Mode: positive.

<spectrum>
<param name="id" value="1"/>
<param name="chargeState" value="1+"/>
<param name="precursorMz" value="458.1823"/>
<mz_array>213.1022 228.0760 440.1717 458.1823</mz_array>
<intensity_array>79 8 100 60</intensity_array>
<annotation>"C13H13N2O+" "C12H10N3O2+" "C25H22N5O3+ loss of H2O" "precursor"</annotation>
</spectrum>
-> The ion is C25H24N5O4+. RT 4.7 min.

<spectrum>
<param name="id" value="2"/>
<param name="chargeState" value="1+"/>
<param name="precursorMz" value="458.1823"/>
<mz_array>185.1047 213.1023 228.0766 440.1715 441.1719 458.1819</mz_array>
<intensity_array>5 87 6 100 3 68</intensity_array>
<annotation>"" "C13H13N2O+" "C12H10N3O2+" "C25H22N5O3+ loss of H2O" "" "precursor"</annotation>
</spectrum>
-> The ion is C25H24N5O4+. RT 4.7 min.

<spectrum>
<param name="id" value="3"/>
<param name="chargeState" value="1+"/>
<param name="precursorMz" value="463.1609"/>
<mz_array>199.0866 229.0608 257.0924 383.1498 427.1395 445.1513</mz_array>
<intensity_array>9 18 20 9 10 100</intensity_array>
<annotation>"C12H11N2O+" "C12H9N2O3+" "C14H13N2O3+" "" "C24H19N4O4+ loss of 2 H2O" "C24H21N4O5+ loss of H2O"</annotation>
</spectrum>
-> Likely formula C24H22N4O6 ([M+H]+, ion C24H23N4O6+). RT 4.7 min.

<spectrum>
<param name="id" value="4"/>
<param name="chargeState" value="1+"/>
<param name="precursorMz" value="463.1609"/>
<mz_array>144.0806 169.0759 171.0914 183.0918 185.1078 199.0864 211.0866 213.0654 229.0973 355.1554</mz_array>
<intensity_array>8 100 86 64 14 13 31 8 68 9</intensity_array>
<annotation>"C10H10N+" "C11H9N2+" "C11H11N2+" "C12H11N2+" "C12H13N2+" "C12H11N2O+" "C13H11N2O+" "C12H9N2O2+" "C13H13N2O2+" "C22H19N4O+"</annotation>
</spectrum>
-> Likely formula C24H22N4O6 ([M+H]+, ion C24H23N4O6+). RT 4.7 min.

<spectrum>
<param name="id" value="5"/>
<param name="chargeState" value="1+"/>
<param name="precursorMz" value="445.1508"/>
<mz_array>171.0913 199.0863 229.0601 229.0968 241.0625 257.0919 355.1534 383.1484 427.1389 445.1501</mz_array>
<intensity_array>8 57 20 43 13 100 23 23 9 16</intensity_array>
<annotation>"C11H11N2+" "C12H11N2O+" "C12H9N2O3+" "C13H13N2O2+" "" "C14H13N2O3+" "" "" "C24H19N4O4+ loss of H2O" "precursor"</annotation>
</spectrum>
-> The ion is C24H21N4O5+. RT 4.7 min.

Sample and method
Organism or sample type: Penicillium atrosanguineum
Mass spectrometer: 6545 Q-TOF LC/MS
Preparation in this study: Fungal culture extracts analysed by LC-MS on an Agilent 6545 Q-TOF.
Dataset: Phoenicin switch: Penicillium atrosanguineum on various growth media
